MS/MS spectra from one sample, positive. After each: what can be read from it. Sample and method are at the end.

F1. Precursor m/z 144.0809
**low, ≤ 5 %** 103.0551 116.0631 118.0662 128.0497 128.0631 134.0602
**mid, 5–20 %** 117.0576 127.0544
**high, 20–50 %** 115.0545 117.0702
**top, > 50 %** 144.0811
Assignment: The ion is C10H10N+. Elutes at 8.0 min.
Assigned peaks: 103.0551 C8H7+ (loss of C2H3N); 115.0545 C9H7+ (loss of CH3N); 117.0576 C8H7N+•; 117.0702 C9H9+ (loss of HCN); 127.0544 C10H7+ (loss of NH3); 128.0497 C9H6N+ (loss of CH4); 144.0811 C10H10N+ precursor

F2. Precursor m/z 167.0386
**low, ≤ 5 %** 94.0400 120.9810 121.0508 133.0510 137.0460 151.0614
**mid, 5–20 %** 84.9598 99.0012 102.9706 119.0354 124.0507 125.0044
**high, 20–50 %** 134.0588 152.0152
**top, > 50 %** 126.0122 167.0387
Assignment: Putatively Thiopurine s-methylether (C6H6N4S, [M+H]+): CSc1ncnc2[nH]cnc12. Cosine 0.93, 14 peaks. Elutes at 6.9 min.
Assigned peaks: 94.0400 C4H4N3+ (loss of C2H3NS); 99.0012 C3H3N2S+ (loss of C3H4N2); 119.0354 C5H3N4+ (loss of CH4S); 121.0508 C5H5N4+ (loss of CH2S); 126.0122 C4H4N3S+ (loss of C2H3N); 133.0510 C6H5N4+ (loss of H2S); 134.0588 C6H6N4+•; 152.0152 C5H4N4S+•; 167.0387 C6H7N4S+ precursor

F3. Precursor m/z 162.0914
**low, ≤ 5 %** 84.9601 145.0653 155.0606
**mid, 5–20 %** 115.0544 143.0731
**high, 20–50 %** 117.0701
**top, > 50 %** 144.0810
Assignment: Likely formula C10H11NO ([M+H]+, ion C10H12NO+). Elutes at 8.4 min.
Assigned peaks: 115.0544 C9H7+ (loss of CH5NO); 117.0701 C9H9+ (loss of CH3NO); 143.0731 C10H9N+•; 144.0810 C10H10N+ (loss of H2O); 145.0653 C10H9O+ (loss of NH3)
Possible structures for C10H11NO [M+H]+ (probability): Indole-3-ethanol, OCCc1c[nH]c2ccccc12, p=0.31; 2-(2H-isoindol-5-yl)ethanol, OCCc1ccc2c[nH]cc2c1, p=0.03; none of these, p=0.66

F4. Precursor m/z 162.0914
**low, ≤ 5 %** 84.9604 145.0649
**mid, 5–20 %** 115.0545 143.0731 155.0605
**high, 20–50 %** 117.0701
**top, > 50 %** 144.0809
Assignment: Likely formula C10H11NO ([M+H]+, ion C10H12NO+). Elutes at 8.3 min.
Assigned peaks: 115.0545 C9H7+ (loss of CH5NO); 117.0701 C9H9+ (loss of CH3NO); 143.0731 C10H9N+•; 144.0809 C10H10N+ (loss of H2O)
Possible structures for C10H11NO [M+H]+ (probability): Indole-3-ethanol, OCCc1c[nH]c2ccccc12, p=0.32; 2-(2H-isoindol-5-yl)ethanol, OCCc1ccc2c[nH]cc2c1, p=0.03; none of these, p=0.65

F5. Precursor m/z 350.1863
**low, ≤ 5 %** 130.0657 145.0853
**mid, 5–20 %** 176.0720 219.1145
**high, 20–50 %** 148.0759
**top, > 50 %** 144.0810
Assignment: Likely formula C21H23N3O2 ([M+H]+, ion C21H24N3O2+). Elutes at 7.6 min.
Assigned peaks: 144.0810 C10H10N+; 148.0759 C9H10NO+

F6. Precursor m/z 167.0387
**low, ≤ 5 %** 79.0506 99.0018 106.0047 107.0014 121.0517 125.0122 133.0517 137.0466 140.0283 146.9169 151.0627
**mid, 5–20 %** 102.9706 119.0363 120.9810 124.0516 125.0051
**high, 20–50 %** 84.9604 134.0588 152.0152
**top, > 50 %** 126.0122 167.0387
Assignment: The ion is C6H7N4S+. Likely class: Imidazopyrimidines. Elutes at 7.0 min.
Assigned peaks: 99.0018 C3H3N2S+ (loss of C3H4N2); 119.0363 C5H3N4+ (loss of CH4S); 121.0517 C5H5N4+ (loss of CH2S); 125.0051 C4H3N3S+•; 126.0122 C4H4N3S+ (loss of C2H3N); 133.0517 C6H5N4+ (loss of H2S); 134.0588 C6H6N4+•; 152.0152 C5H4N4S+•; 167.0387 C6H7N4S+ precursor

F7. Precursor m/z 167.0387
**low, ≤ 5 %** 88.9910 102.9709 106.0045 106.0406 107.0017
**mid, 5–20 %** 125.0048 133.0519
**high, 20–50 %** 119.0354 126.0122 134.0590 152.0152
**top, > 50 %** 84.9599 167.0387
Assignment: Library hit: Thiopurine s-methylether; C6H6N4S; [M+H]+; c12nc[nH]c1ncnc2SC. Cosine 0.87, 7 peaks. Elutes at 7.3 min.
Assigned peaks: 119.0354 C5H3N4+ (loss of CH4S); 126.0122 C4H4N3S+ (loss of C2H3N); 133.0519 C6H5N4+ (loss of H2S); 134.0590 C6H6N4+•; 152.0152 C5H4N4S+•; 167.0387 C6H7N4S+ precursor

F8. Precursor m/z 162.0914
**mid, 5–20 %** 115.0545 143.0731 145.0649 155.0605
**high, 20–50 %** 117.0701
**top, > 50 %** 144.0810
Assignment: Likely formula C10H11NO ([M+H]+, ion C10H12NO+). Elutes at 8.1 min.
Assigned peaks: 115.0545 C9H7+ (loss of CH5NO); 117.0701 C9H9+ (loss of CH3NO); 143.0731 C10H9N+•; 144.0810 C10H10N+ (loss of H2O); 145.0649 C10H9O+ (loss of NH3)
Possible structures for C10H11NO [M+H]+ (probability): Indole-3-ethanol, OCCc1c[nH]c2ccccc12, p=0.31; 2-(2H-isoindol-5-yl)ethanol, OCCc1ccc2c[nH]cc2c1, p=0.03; none of these, p=0.66

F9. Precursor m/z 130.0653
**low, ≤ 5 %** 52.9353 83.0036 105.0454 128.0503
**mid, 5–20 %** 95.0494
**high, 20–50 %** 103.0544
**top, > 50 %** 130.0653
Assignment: The ion is C9H8N+. May be an in-source fragment. Elutes at 8.0 min.
Assigned peaks: 103.0544 C8H7+ (loss of HCN); 130.0653 C9H8N+ precursor

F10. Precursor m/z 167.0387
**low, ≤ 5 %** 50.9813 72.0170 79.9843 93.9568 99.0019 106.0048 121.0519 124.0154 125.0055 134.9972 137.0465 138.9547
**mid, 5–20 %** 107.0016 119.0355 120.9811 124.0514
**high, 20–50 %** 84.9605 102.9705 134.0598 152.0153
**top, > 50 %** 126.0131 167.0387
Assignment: The ion is C6H7N4S+. Likely class: Imidazopyrimidines. Elutes at 7.2 min.
Assigned peaks: 99.0019 C3H3N2S+ (loss of C3H4N2); 119.0355 C5H3N4+ (loss of CH4S); 121.0519 C5H5N4+ (loss of CH2S); 126.0131 C4H4N3S+ (loss of C2H3N); 134.0598 C6H6N4+•; 152.0153 C5H4N4S+•; 167.0387 C6H7N4S+ precursor

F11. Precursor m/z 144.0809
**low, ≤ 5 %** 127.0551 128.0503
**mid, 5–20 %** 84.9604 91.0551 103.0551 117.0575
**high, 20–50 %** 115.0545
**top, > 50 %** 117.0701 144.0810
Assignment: The ion is C10H10N+. Elutes at 8.1 min.
Assigned peaks: 91.0551 C7H7+ (loss of C3H3N); 103.0551 C8H7+ (loss of C2H3N); 115.0545 C9H7+ (loss of CH3N); 117.0575 C8H7N+•; 117.0701 C9H9+ (loss of HCN); 127.0551 C10H7+ (loss of NH3); 128.0503 C9H6N+ (loss of CH4); 144.0810 C10H10N+ precursor

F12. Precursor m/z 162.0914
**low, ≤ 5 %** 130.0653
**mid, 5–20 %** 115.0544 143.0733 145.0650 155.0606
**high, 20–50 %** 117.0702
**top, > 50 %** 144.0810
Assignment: Likely formula C10H11NO ([M+H]+, ion C10H12NO+). Likely class: Indoles and derivatives. Elutes at 8.0 min.
Assigned peaks: 115.0544 C9H7+ (loss of CH5NO); 117.0702 C9H9+ (loss of CH3NO); 130.0653 C9H8N+ (loss of CH4O); 143.0733 C10H9N+•; 144.0810 C10H10N+ (loss of H2O); 145.0650 C10H9O+ (loss of NH3)
Possible structures for C10H11NO [M+H]+ (probability): Indole-3-ethanol, OCCc1c[nH]c2ccccc12, p=0.32; 2-(2H-isoindol-5-yl)ethanol, OCCc1ccc2c[nH]cc2c1, p=0.03; none of these, p=0.65

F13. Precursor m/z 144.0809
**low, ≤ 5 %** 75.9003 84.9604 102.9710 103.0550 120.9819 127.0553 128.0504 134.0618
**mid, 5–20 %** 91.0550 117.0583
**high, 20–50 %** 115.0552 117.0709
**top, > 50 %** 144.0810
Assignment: The ion is C10H10N+. Elutes at 8.2 min.
Assigned peaks: 91.0550 C7H7+ (loss of C3H3N); 103.0550 C8H7+ (loss of C2H3N); 115.0552 C9H7+ (loss of CH3N); 117.0583 C8H7N+•; 117.0709 C9H9+ (loss of HCN); 127.0553 C10H7+ (loss of NH3); 128.0504 C9H6N+ (loss of CH4); 144.0810 C10H10N+ precursor

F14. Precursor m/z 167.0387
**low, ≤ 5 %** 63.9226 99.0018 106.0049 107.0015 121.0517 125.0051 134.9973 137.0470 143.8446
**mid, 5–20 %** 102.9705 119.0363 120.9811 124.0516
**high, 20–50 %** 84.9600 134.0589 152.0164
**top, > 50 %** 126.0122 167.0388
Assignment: The ion is C6H7N4S+. Elutes at 7.1 min.
Assigned peaks: 99.0018 C3H3N2S+ (loss of C3H4N2); 119.0363 C5H3N4+ (loss of CH4S); 126.0122 C4H4N3S+ (loss of C2H3N); 134.0589 C6H6N4+•; 152.0164 C5H4N4S+•; 167.0388 C6H7N4S+ precursor

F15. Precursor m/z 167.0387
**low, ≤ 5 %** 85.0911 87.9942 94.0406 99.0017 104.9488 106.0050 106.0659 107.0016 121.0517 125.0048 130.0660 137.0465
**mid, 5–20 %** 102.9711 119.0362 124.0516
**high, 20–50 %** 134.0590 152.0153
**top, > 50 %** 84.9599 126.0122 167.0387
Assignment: [M+H]+, C6H6N4S, CSc1ncnc2[nH]cnc12, Thiopurine s-methylether [level 2]. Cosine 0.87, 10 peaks. Elutes at 7.1 min.
Assigned peaks: 119.0362 C5H3N4+ (loss of CH4S); 121.0517 C5H5N4+ (loss of CH2S); 126.0122 C4H4N3S+ (loss of C2H3N); 134.0590 C6H6N4+•; 152.0153 C5H4N4S+•; 167.0387 C6H7N4S+ precursor

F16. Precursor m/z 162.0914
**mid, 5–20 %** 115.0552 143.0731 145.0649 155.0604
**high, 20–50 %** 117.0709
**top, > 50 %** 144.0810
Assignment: Likely formula C10H11NO ([M+H]+, ion C10H12NO+). Elutes at 8.2 min.
Assigned peaks: 115.0552 C9H7+ (loss of CH5NO); 117.0709 C9H9+ (loss of CH3NO); 143.0731 C10H9N+•; 144.0810 C10H10N+ (loss of H2O); 145.0649 C10H9O+ (loss of NH3)
Possible structures for C10H11NO [M+H]+ (probability): Indole-3-ethanol, OCCc1c[nH]c2ccccc12, p=0.32; 2-(2H-isoindol-5-yl)ethanol, OCCc1ccc2c[nH]cc2c1, p=0.03; none of these, p=0.65

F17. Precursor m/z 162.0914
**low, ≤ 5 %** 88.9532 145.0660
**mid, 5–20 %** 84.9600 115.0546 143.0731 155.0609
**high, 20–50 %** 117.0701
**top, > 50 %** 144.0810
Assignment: Likely formula C10H11NO ([M+H]+, ion C10H12NO+). Elutes at 8.5 min.
Assigned peaks: 115.0546 C9H7+ (loss of CH5NO); 117.0701 C9H9+ (loss of CH3NO); 143.0731 C10H9N+•; 144.0810 C10H10N+ (loss of H2O); 145.0660 C10H9O+ (loss of NH3)
Possible structures for C10H11NO [M+H]+ (probability): Indole-3-ethanol, OCCc1c[nH]c2ccccc12, p=0.31; 2-(2H-isoindol-5-yl)ethanol, OCCc1ccc2c[nH]cc2c1, p=0.03; none of these, p=0.66

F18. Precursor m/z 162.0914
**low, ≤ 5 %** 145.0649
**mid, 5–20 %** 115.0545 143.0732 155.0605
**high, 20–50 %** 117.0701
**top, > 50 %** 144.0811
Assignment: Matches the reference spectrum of Indole-3-ethanol. Formula C10H11NO, ion [M+H]+, structure OCCc1c[nH]c2ccccc12. Ambiguous: Dereplicator Identification - Pediculine (CC1C=C(CO)c2ccncc21) fits too. Elutes at 8.1 min.
Assigned peaks: 115.0545 C9H7+ (loss of CH5NO); 117.0701 C9H9+ (loss of CH3NO); 143.0732 C10H9N+•; 144.0811 C10H10N+ (loss of H2O)

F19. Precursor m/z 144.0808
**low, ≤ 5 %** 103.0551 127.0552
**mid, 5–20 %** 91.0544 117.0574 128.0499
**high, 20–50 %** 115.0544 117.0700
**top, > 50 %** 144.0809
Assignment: The ion is C10H10N+. Elutes at 8.1 min.
Assigned peaks: 91.0544 C7H7+ (loss of C3H3N); 103.0551 C8H7+ (loss of C2H3N); 115.0544 C9H7+ (loss of CH3N); 117.0574 C8H7N+•; 117.0700 C9H9+ (loss of HCN); 127.0552 C10H7+ (loss of NH3); 128.0499 C9H6N+ (loss of CH4); 144.0809 C10H10N+ precursor

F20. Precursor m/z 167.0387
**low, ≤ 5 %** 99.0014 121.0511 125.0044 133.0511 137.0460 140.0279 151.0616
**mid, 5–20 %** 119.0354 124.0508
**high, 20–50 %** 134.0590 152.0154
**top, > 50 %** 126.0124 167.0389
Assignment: [M+H]+, C6H6N4S, CSc1ncnc2[nH]cnc12, Thiopurine s-methylether [level 2]. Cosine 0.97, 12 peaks. Elutes at 6.8 min.
Assigned peaks: 99.0014 C3H3N2S+ (loss of C3H4N2); 119.0354 C5H3N4+ (loss of CH4S); 121.0511 C5H5N4+ (loss of CH2S); 126.0124 C4H4N3S+ (loss of C2H3N); 133.0511 C6H5N4+ (loss of H2S); 134.0590 C6H6N4+•; 140.0279 C5H6N3S+ (loss of HCN); 152.0154 C5H4N4S+•; 167.0389 C6H7N4S+ precursor

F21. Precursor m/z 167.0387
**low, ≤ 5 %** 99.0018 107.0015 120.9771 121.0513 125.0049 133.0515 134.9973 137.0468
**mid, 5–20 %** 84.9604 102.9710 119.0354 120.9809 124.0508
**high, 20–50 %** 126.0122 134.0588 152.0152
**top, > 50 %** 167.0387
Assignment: Neutral formula C6H6N4S ([M+H]+); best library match Thiopurine s-methylether, SMILES CSc1ncnc2[nH]cnc12. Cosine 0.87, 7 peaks. Elutes at 7.0 min.
Assigned peaks: 119.0354 C5H3N4+ (loss of CH4S); 126.0122 C4H4N3S+ (loss of C2H3N); 133.0515 C6H5N4+ (loss of H2S); 134.0588 C6H6N4+•; 152.0152 C5H4N4S+•; 167.0387 C6H7N4S+ precursor

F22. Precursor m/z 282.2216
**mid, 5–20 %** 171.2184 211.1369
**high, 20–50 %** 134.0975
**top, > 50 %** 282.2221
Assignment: Likely formula C20H27N ([M+H]+, ion C20H28N+). Elutes at 7.8 min.
Assigned peaks: 134.0975 C9H12N+; 211.1369 C15H17N+•; 282.2221 C20H28N+ precursor

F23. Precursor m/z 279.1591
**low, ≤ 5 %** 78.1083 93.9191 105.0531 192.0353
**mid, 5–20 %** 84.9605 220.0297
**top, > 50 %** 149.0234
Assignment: Likely formula C16H22O4 ([M+H]+, ion C16H23O4+). Elutes at 7.0 min.
Assigned peaks: 149.0234 C8H5O3+
Possible structures for C16H22O4 [M+H]+ (probability): Dibutyl phthalate, CCCCOC(=O)c1ccccc1C(=O)OCCCC, p=0.15; Octyl hydrogen phthalate, CCCCCCCCOC(=O)c1ccccc1C(=O)O, p=0.05; Diisobutyl phthalate, CC(C)COC(=O)c1ccccc1C(=O)OCC(C)C, p=0.05; none of these, p=0.75

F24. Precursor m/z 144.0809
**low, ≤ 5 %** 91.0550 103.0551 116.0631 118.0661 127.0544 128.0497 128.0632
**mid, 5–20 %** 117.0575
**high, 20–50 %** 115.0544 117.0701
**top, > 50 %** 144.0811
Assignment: The ion is C10H10N+. Elutes at 8.0 min.
Assigned peaks: 91.0550 C7H7+ (loss of C3H3N); 103.0551 C8H7+ (loss of C2H3N); 115.0544 C9H7+ (loss of CH3N); 117.0575 C8H7N+•; 117.0701 C9H9+ (loss of HCN); 127.0544 C10H7+ (loss of NH3); 128.0497 C9H6N+ (loss of CH4); 144.0811 C10H10N+ precursor

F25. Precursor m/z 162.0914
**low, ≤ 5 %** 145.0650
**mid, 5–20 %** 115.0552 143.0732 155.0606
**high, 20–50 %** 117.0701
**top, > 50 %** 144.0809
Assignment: Likely formula C10H11NO ([M+H]+, ion C10H12NO+). Elutes at 8.3 min.
Assigned peaks: 115.0552 C9H7+ (loss of CH5NO); 117.0701 C9H9+ (loss of CH3NO); 143.0732 C10H9N+•; 144.0809 C10H10N+ (loss of H2O); 145.0650 C10H9O+ (loss of NH3)
Possible structures for C10H11NO [M+H]+ (probability): Indole-3-ethanol, OCCc1c[nH]c2ccccc12, p=0.32; 2-(2H-isoindol-5-yl)ethanol, OCCc1ccc2c[nH]cc2c1, p=0.03; none of these, p=0.65

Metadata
Acquired on: Thermo Fusion
Material: metabolite standards
Run type: standard
Dataset: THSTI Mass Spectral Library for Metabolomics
